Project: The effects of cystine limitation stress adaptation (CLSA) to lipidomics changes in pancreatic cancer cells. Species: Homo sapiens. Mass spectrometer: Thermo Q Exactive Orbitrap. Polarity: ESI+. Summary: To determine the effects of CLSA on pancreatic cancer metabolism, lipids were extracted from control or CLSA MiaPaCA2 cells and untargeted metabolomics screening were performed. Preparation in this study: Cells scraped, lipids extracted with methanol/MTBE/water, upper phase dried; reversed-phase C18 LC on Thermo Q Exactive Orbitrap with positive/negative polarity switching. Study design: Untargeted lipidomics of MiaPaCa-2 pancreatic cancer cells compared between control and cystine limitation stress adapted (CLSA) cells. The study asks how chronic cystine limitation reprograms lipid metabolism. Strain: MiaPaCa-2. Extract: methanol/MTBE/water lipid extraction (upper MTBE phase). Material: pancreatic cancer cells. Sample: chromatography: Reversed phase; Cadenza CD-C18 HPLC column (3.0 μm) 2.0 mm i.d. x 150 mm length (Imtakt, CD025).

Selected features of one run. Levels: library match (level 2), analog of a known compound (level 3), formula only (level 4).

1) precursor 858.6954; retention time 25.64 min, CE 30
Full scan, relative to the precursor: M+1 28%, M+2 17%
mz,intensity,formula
86.0970,6,C5H12N+
184.0734,100,C5H15NO4P+
Result: Likely formula C49H96NO8P ([M+H]+, ion C49H97NO8P+).

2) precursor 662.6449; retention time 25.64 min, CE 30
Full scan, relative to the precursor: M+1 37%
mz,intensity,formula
250.2530,8,C17H32N+
252.2684,11,C17H34N+
264.2685,100,C18H34N+
282.2791,15,C18H36NO+
Result: Lipid: Cer 18:1;O2/25:1 (C43H83NO3, [M+H]+).

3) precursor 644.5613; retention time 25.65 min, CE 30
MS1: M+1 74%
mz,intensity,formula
95.0861,4,C7H11+
250.2530,7,C17H32N+
252.2685,13,C17H34N+
264.2685,100,C18H34N+
282.2792,16,C18H36NO+
369.3516,9,C27H45+
Result: Tentative composition C41H74NO4+.

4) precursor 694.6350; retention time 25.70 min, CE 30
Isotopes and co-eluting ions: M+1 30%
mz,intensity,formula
57.0707,28,C4H9+
67.0549,28,C5H7+
69.0706,55,C5H9+
81.0706,42,C6H9+
83.0861,56,C6H11+
95.0861,61,C7H11+
97.1017,47,C7H13+
102.1282,75,
109.1015,44,C8H13+
111.1172,31,C8H15+
311.2582,57,C19H35O3+
339.2895,100,C21H39O3+
395.3521,97,C25H47O3+
423.3838,39,C27H51O3+
Result: The ion is C43H84NO5+.

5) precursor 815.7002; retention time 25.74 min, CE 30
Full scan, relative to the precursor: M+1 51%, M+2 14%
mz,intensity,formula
86.0970,6,C5H12N+
184.0734,100,C5H15NO4P+
Result: Level 3: SM 42:1;O2 | C47H95N2O6P | [M+H]+.

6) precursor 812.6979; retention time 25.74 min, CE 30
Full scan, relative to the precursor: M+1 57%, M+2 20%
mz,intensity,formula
252.2686,11,C17H34N+
264.2685,100,C18H34N+
282.2791,13,C18H36NO+
Result: Fragments are those of a hexosylceramide. Mass fits HexCer 18:1;O2/24:0, C48H93NO8, as [M+H]+. Double-bond positions are not determined.

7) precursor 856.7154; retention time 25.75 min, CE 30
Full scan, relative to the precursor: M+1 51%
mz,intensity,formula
86.0970,6,C5H12N+
184.0734,100,C5H15NO4P+
Result: [M+H]+ of PC O-42:2, C50H98NO7P (rule-based lipid annotation).

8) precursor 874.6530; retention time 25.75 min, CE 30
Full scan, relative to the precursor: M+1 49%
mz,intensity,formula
67.0550,31,C5H7+
69.0706,37,C5H9+
71.0863,55,C5H11+
81.0705,58,C6H9+
83.0862,50,C6H11+
85.1018,40,C6H13+
95.0861,87,C7H11+
97.1017,64,C7H13+
109.1016,49,C8H13+
111.1172,31,C8H15+
123.1171,24,C9H15+
184.0733,26,
265.2526,23,C18H33O+
689.6443,100,C45H85O4+
Result: Lipid: PS 42:1 (C48H92NO10P, [M+H]+).

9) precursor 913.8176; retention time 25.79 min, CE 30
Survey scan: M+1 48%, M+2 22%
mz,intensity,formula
102.1282,6,C6H16N+
252.2685,10,C17H34N+
264.2685,100,C18H34N+
282.2791,12,C18H36NO+
Result: [M+NH4]+ of HexCer 48:1;O2, C54H105NO8.

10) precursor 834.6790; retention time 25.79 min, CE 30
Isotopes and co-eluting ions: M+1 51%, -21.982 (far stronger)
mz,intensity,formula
85.1018,1,C6H13+
102.1282,4,C6H16N+
184.0735,1,
654.6146,1,C42H81NNaO2+
834.6793,100,precursor
Result: [M+Na]+ of HexCer 42:1;O2, C48H93NO8. This ion alone may not settle the call.

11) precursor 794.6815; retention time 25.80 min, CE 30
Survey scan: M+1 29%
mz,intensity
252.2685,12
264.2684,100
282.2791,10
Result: Unknown.

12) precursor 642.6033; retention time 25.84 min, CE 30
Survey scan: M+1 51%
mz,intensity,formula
57.0707,52,C4H9+
67.0550,13,C5H7+
71.0863,64,C5H11+
81.0705,34,C6H9+
83.0862,29,C6H11+
85.1018,43,C6H13+
95.0861,53,C7H11+
97.1017,36,C7H13+
109.1016,29,C8H13+
111.1173,16,C8H15+
123.1170,21,C9H15+
267.2683,15,C18H35O+
341.3051,100,C21H41O3+
607.5660,63,C39H75O4+ (H2O + NH3 lost)
Result: Lipid: DG 18:0_18:0 (C39H76O5, [M+NH4]+).

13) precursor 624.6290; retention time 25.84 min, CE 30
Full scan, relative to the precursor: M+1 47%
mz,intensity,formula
60.0452,38,
67.0550,8,
69.0706,5,
81.0705,12,
83.0862,8,
95.0861,17,C7H11+
97.1017,8,C7H13+
109.1016,9,C8H13+
266.2841,49,C18H36N+
284.2947,80,C18H38NO+
302.3054,11,C18H40NO2+
340.3573,51,C22H46NO+
588.6078,9,C40H78NO+ (2 H2O lost)
606.6185,100,C40H80NO2+ (H2O lost)
Result: [M+H]+ of Cer 40:0;O2, C40H81NO3; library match, given at the level the spectrum supports.

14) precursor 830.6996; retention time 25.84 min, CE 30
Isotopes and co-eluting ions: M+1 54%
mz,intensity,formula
86.0970,5,C5H12N+
184.0734,100,C5H15NO4P+
Result: [M+H]+ of PC O-40:1, C48H96NO7P (rule-based lipid annotation). Only the total of carbons and double bonds is known.

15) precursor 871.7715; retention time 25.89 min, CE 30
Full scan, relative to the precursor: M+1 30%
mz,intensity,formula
184.0735,14,C9H12O4+•
252.2688,9,C17H34N+
264.2686,100,C18H34N+
282.2792,11,C18H36NO+
Result: Likely formula C51H99NO8 ([M+NH4]+, ion C51H103N2O8+).

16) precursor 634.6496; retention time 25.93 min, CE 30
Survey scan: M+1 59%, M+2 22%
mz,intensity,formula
57.0708,7,C4H9+
69.0706,7,C5H9+
71.0863,5,C5H11+
83.0862,9,C6H11+
95.0860,5,C7H11+
97.1017,10,C7H13+
102.1282,7,C6H16N+
111.1172,6,C8H15+
268.2999,100,C18H38N+
286.3104,9,C18H40NO+
616.6392,15,C42H82NO+ (H2O lost)
Result: The ion is C42H84NO2+.

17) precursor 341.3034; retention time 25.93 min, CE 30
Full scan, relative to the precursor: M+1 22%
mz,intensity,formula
57.0344,19,C3H5O+
57.0707,69,C4H9+
67.0550,10,C5H7+
69.0706,13,C5H9+
71.0863,69,C5H11+
81.0705,20,C6H9+
83.0862,21,C6H11+
85.1018,50,C6H13+
95.0861,35,C7H11+
97.1017,19,C7H13+
109.1016,21,C8H13+
111.1172,9,C8H15+
285.2788,9,C18H37O2+ (C3H4O lost)
341.3051,100,precursor
Result: The ion is C21H41O3+.

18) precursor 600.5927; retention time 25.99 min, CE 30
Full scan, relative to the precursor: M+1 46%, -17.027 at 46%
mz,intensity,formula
57.0344,4,C3H5O+
57.0707,10,C4H9+
71.0863,11,C5H11+
85.1018,8,C6H13+
250.2530,26,C17H32N+
264.2686,100,C18H34N+
313.2738,18,C19H37O3+
Result: The ion is C37H78NO4+.

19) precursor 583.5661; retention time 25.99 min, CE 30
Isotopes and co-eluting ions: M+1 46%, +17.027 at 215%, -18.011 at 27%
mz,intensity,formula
57.0344,34,C3H5O+
57.0707,92,C4H9+
69.0706,9,C5H9+
71.0863,95,C5H11+
75.0448,17,C3H7O2+
81.0705,14,C6H9+
83.0862,14,C6H11+
85.1018,63,C6H13+
95.0861,24,C7H11+
97.1017,12,C7H13+
109.1016,13,C8H13+
123.1170,8,C9H15+
257.2475,9,C16H33O2+
313.2736,100,C19H37O3+
Result: The ion is C37H75O4+.

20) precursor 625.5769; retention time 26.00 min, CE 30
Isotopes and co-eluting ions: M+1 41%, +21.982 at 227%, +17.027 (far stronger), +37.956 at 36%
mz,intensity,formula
57.0707,99,C4H9+
67.0550,19,C5H7+
69.0706,17,C5H9+
71.0863,100,C5H11+
81.0705,41,C6H9+
83.0862,33,C6H11+
85.1018,66,C6H13+
95.0861,65,C7H11+
97.1017,44,C7H13+
109.1015,42,C8H13+
111.1172,23,C8H15+
123.1171,24,C9H15+
341.3050,83,C21H41O3+
607.5668,31,C39H75O4+ (H2O lost)
Result: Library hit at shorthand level: DG 18:0_18:0 | C39H76O5 | [M+H]+.

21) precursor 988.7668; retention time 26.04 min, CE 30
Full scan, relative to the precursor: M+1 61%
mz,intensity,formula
102.1282,5,C6H16N+
252.2686,12,C17H34N+
264.2685,100,C18H34N+
282.2791,18,C18H36NO+
Result: Likely formula C55H105NO13 ([M+H]+, ion C55H106NO13+). Likely class: Sphingolipids.

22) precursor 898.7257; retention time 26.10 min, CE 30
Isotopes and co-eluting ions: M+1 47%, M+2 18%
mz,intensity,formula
86.0970,7,C5H12N+
184.0733,100,C5H15NO4P+
Result: Likely formula C52H100NO8P ([M+H]+, ion C52H101NO8P+).

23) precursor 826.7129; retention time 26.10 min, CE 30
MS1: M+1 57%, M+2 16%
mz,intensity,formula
252.2685,10,C17H34N+
264.2685,100,C18H34N+
278.2843,13,C19H36N+
282.2791,12,C18H36NO+
Result: Head-group and chain ions give hexosylceramide: HexCer 18:1;O2/25:0, C49H95NO8, [M+H]+.

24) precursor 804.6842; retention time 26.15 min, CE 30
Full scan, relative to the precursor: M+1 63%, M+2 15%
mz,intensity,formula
86.0970,5,C5H12N+
184.0734,100,C5H15NO4P+
Result: Level 3: PC O-38:0 | C46H94NO7P | [M+H]+. Sum composition; the individual chains are not resolved.

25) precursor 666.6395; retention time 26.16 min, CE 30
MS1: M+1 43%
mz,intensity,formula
59.0612,7,
102.1282,17,C6H16N+
252.2685,28,C17H34N+
264.2686,100,C18H34N+
282.2790,12,C18H36NO+
Result: The ion is C42H84NO4+.

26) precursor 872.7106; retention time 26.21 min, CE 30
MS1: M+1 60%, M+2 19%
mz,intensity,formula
86.0970,6,C5H12N+
184.0733,100,C5H15NO4P+
Result: Likely formula C50H98NO8P ([M+H]+, ion C50H99NO8P+).

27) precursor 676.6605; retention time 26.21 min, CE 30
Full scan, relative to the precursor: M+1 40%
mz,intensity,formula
252.2687,13,C17H34N+
264.2686,100,C18H34N+
282.2793,16,C18H36NO+
Result: ceramide; Cer 18:1;O2/26:1; C44H85NO3; [M+H]+.

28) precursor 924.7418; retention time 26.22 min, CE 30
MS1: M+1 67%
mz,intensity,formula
86.0970,7,C5H12N+
184.0734,100,C5H15NO4P+
Result: phosphatidylcholine; PC 46:3; C54H102NO8P; [M+H]+.

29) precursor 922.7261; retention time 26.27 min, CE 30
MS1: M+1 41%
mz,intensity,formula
86.0970,7,C5H12N+
184.0734,100,C5H15NO4P+
Result: Fragments are those of a phosphatidylcholine. Mass fits PC 46:4, C54H100NO8P, as [M+H]+.

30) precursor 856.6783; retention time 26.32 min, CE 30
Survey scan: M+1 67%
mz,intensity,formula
67.0550,33,C5H7+
69.0706,52,C5H9+
81.0705,59,C6H9+
83.0862,61,C6H11+
95.0860,75,C7H11+
97.1017,65,C7H13+
109.1016,51,C8H13+
111.1172,31,C8H15+
121.1015,21,C9H13+
123.1170,23,C9H15+
184.0734,100,C5H15NO4P+
265.2525,22,C18H33O+
377.3777,27,C26H49O+
715.6599,95,C47H87O4+
Result: The ion is C49H95NO8P+. Likely class: Glycerophospholipids.

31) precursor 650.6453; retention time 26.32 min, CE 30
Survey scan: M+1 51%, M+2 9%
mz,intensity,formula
95.0861,4,C7H11+
102.1282,15,C6H16N+
252.2688,11,C17H34N+
264.2686,100,C18H34N+
282.2791,16,C18H36NO+
Result: [M+H]+ of Cer 18:1;O2/24:0, C42H83NO3 (rule-based lipid annotation). Double-bond positions are not determined.

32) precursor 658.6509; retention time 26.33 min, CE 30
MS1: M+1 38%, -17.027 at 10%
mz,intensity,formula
252.2685,13,C17H34N+
264.2684,100,C18H34N+
282.2790,16,C18H36NO+
Result: ceramide; Cer 18:1;O2/26:1; C44H85NO3; [M+H-H2O]+.

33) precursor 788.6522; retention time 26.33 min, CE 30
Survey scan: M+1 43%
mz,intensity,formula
57.0344,35,C3H5O+
57.0708,83,C4H9+
69.0707,7,C5H9+
71.0863,100,C5H11+
74.0972,11,C4H12N+
83.0863,9,C6H11+
85.1018,68,C6H13+
88.1127,9,C5H14N+
95.0861,7,C7H11+
97.1017,9,C7H13+
99.1174,10,C7H15+
102.1282,26,C6H16N+
184.0735,64,C5H15NO4P+
647.6332,6,C43H83O3+
Result: Precursor ion composition C45H91NO7P+; no structure assigned.
